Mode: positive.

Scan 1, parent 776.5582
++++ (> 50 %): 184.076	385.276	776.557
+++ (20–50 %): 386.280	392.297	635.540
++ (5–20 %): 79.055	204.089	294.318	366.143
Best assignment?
Ion formula C45H79NO7P+; adduct and structure open. Confidence 0.97. RT = 6.8 min.
Fragment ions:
m/z 294.318 C20H40N+
m/z 79.055 C6H7+

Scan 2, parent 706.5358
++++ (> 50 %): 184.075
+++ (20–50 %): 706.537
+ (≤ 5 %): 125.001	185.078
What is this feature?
C38H77NO8P+; most likely C38H76NO8P as [M+H]+. No structure assigned. Class: Glycerophospholipids. Confidence 0.98. RT = 7.1 min

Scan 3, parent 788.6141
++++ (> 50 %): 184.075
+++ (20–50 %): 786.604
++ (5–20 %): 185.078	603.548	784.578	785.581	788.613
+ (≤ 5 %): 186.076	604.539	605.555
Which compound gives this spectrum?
C44H87NO8P+; most likely C44H86NO8P as [M+H]+. No structure assigned. Class: Glycerophospholipids. Confidence 0.93. RT = 7.2 min.
Fragment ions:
m/z 186.076 C8H12NO4+

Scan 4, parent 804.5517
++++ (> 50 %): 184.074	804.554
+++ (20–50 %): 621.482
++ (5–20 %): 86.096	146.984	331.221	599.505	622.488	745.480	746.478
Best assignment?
Ion formula C44H80NNaO8P+; adduct and structure open. Confidence 0.98. RT = 7.3 min.
Fragment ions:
m/z 804.554 C44H80NNaO8P+ (precursor)
m/z 746.478 C40H70NNaO8P+
m/z 745.480 C41H71NaO8P+
m/z 86.096 C5H12N+

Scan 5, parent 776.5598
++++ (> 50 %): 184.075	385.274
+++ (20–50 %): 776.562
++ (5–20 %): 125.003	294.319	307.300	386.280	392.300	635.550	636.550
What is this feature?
Ion formula C45H79NO7P+; adduct and structure open. Class: Glycerophospholipids. Confidence 1.00. RT = 7.4 min.
Fragment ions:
m/z 776.562 C45H79NO7P+ (precursor)
m/z 636.550 C39H75NO3P+
m/z 635.550 C43H71O3+
m/z 307.300 C21H39O+
m/z 294.319 C20H40N+

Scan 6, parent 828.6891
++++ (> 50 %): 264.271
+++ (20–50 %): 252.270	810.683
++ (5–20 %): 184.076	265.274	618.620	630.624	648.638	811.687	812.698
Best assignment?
C48H94NO9+; most likely C48H93NO9 as [M+H]+. No structure assigned. Class: Sphingolipids. Confidence 0.94. RT = 7.8 min.
Structure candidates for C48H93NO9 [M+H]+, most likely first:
CCCCCCCCCCCCCC=CC(O)C(COC1OC(CO)C(O)C(O)C1O)NC(=O)OCCCCCCCCCCCCCCCCCCCCCCC: 21%
something else: 79%
Fragment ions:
m/z 810.683 C48H92NO8+
m/z 648.638 C42H82NO3+
m/z 630.624 C42H80NO2+
m/z 618.620 C41H80NO2+
m/z 264.271 C18H34N+
m/z 252.270 C17H34N+
m/z 184.076 C12H10NO+

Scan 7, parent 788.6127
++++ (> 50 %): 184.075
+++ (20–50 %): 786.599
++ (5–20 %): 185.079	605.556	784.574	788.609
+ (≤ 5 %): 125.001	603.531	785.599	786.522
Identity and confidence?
C44H87NO8P+; most likely C44H86NO8P as [M+H]+. No structure assigned. Class: Glycerophospholipids. Confidence 0.94. RT = 8.0 min.
Fragment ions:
m/z 605.556 C39H73O4+
m/z 184.075 C5H15NO4P+

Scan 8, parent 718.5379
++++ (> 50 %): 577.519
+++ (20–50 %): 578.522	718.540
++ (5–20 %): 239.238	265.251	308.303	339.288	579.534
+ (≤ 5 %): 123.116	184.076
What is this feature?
phosphatidylethanolamine; PE 34:1; C39H76NO8P; [M+H]+. RT = 8.3 min.
Fragment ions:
m/z 718.540 C39H77NO8P+ (precursor)
m/z 239.238 C16H31O+

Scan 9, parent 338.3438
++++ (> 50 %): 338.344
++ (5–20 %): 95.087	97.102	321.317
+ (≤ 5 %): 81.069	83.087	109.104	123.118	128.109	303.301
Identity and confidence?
Level 3: C22H43NO | [M+H]+ | FA 22:1 amide or isomer. RT = 9.0 min.
Fragment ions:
m/z 338.344 C22H44NO+ (precursor)
m/z 321.317 C22H41O+
m/z 128.109 C7H14NO+
m/z 123.118 C9H15+
m/z 109.104 C8H13+
m/z 97.102 C7H13+
m/z 95.087 C7H11+
m/z 83.087 C6H11+
m/z 81.069 C6H9+

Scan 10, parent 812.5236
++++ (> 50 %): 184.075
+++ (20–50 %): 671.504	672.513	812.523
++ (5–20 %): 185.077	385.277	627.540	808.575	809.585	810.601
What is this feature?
Ion formula C47H75NO8P+; adduct and structure open. Class: Glycerophospholipids. Confidence 0.97. RT = 9.8 min.
Fragment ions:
m/z 812.523 C47H75NO8P+ (precursor)
m/z 672.513 C41H71NO4P+
m/z 627.540 C41H71O4+
m/z 184.075 C5H15NO4P+

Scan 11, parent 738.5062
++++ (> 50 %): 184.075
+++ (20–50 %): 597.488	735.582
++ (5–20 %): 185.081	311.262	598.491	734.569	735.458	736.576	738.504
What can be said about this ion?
Ion formula C41H73NO8P+; adduct and structure open. Confidence 0.99. RT = 10.0 min.
Fragment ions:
m/z 311.262 C19H35O3+
m/z 184.075 C5H15NO4P+

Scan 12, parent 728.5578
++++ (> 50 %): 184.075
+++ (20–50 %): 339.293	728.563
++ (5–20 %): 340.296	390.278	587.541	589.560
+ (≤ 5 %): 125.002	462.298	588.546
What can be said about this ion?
Ion formula C41H79NO7P+; adduct and structure open. Confidence 0.98. RT = 10.1 min.
Fragment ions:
m/z 728.563 C41H79NO7P+ (precursor)
m/z 589.560 C39H73O3+
m/z 587.541 C39H71O3+
m/z 462.298 C23H45NO6P+
m/z 390.278 C20H41NO4P+
m/z 339.293 C21H39O3+
m/z 125.002 C2H6O4P+

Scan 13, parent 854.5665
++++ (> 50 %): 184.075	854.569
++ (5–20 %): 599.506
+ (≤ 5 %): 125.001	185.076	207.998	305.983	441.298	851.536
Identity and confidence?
Lipid PC 42:10 (C50H80NO8P, [M+H]+); chains and positions are not fixed. Confidence 0.93. RT = 10.2 min

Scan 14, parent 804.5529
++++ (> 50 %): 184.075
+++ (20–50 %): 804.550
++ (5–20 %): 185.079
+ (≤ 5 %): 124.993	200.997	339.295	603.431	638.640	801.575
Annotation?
phosphatidylcholine; PC 38:7; C46H78NO8P; [M+H]+. RT = 10.2 min

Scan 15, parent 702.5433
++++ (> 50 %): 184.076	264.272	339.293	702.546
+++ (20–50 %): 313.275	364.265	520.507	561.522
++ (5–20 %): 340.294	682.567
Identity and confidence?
Ion formula C39H77NO7P+; adduct and structure open. Class: Glycerophospholipids. Confidence 0.91. RT = 10.4 min.
Fragment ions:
m/z 702.546 C39H77NO7P+ (precursor)
m/z 339.293 C21H39O3+
m/z 313.275 C19H37O3+
m/z 264.272 C18H34N+

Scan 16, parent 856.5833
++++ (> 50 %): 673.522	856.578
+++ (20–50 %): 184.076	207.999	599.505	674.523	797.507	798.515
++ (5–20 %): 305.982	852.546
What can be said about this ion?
No confident match or formula. RT = 10.5 min

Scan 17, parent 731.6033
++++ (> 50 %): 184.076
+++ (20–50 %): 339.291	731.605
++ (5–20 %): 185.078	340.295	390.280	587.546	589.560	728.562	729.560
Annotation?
Ion formula C41H84N2O6P+; adduct and structure open. Class: Sphingolipids. Confidence 1.00. RT = 10.6 min.
Fragment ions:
m/z 731.605 C41H84N2O6P+ (precursor)
m/z 339.291 C21H39O3+

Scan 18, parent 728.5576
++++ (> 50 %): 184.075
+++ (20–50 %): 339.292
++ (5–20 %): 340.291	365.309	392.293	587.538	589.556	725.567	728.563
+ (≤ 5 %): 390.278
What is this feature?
Ion formula C41H79NO7P+; adduct and structure open. Class: Glycerophospholipids. Confidence 0.98. RT = 10.7 min.
Fragment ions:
m/z 728.563 C41H79NO7P+ (precursor)
m/z 392.293 C20H43NO4P+
m/z 390.278 C20H41NO4P+
m/z 365.309 C23H41O3+
m/z 339.292 C21H39O3+

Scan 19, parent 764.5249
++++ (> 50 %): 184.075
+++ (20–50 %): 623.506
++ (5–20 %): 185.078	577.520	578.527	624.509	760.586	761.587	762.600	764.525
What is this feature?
Ion formula C43H75NO8P+; adduct and structure open. Class: Glycerophospholipids. Confidence 0.99. RT = 10.9 min.
Fragment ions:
m/z 764.525 C43H75NO8P+ (precursor)
m/z 184.075 C5H15NO4P+

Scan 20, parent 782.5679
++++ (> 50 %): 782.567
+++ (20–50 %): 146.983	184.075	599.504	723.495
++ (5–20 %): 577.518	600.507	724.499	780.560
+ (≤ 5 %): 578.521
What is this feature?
Ion formula C42H82NNaO8P+; adduct and structure open. Class: Glycerophospholipids. Confidence 0.97. RT = 11.2 min.
Fragment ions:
m/z 782.567 C42H82NNaO8P+ (precursor)
m/z 724.499 C38H72NNaO8P+
m/z 723.495 C39H73NaO8P+
m/z 146.983 C2H5NaO4P+

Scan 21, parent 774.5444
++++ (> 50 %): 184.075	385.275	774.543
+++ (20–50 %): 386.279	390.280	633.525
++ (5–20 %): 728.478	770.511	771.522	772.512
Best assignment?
Ion formula C45H77NO7P+; adduct and structure open. Class: Glycerophospholipids. Confidence 1.00. RT = 11.3 min.
Fragment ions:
m/z 774.543 C45H77NO7P+ (precursor)
m/z 184.075 C5H15NO4P+

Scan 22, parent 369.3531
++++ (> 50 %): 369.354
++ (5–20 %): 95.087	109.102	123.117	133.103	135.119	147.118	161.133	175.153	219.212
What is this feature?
Ion formula C27H45+; adduct and structure open. Class: Steroids and steroid derivatives. Confidence 1.00. RT = 11.3 min.
Fragment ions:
m/z 369.354 C27H45+ (precursor)
m/z 219.212 C16H27+
m/z 161.133 C12H17+
m/z 147.118 C11H15+
m/z 135.119 C10H15+
m/z 133.103 C10H13+
m/z 123.117 C9H15+
m/z 109.102 C8H13+
m/z 95.087 C7H11+

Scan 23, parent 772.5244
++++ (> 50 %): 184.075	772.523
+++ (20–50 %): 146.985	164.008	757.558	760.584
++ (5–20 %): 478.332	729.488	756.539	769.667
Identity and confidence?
Ion formula C43H76NNaO7P+; adduct and structure open. Class: Glycerophospholipids. Another ion of the same compound would help confirm this. Confidence 0.95. RT = 11.8 min.
Fragment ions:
m/z 772.523 C43H76NNaO7P+ (precursor)
m/z 729.488 C41H71NaO7P+
m/z 164.008 C2H8NNaO4P+
m/z 146.985 C4H4O4P+

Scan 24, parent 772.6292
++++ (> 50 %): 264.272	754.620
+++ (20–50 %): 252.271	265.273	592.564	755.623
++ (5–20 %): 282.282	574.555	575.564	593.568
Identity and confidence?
C44H86NO9+; most likely C44H85NO9 as [M+H]+. No structure assigned. Class: Fatty Acyls. Confidence 0.97. RT = 12.2 min.
Fragment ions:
m/z 754.620 C44H84NO8+
m/z 575.564 C42H71+
m/z 574.555 C38H72NO2+
m/z 282.282 C18H36NO+
m/z 264.272 C18H34N+
m/z 252.271 C17H34N+

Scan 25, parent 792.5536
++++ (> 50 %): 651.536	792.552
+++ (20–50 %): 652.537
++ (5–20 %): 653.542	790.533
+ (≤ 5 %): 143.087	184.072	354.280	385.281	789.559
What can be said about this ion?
PE 40:6, C45H78NO8P, [M+H]+; phosphatidylethanolamine by its class-specific fragments. Sum composition; the individual chains are not resolved. RT = 13.3 min.
Fragment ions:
m/z 792.552 C45H79NO8P+ (precursor)
m/z 143.087 C11H11+

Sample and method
Species: Mus musculus
Acquired on: maXis
Sample metadata: treatment: poly I:C, Streptococcus; material: brain
Study: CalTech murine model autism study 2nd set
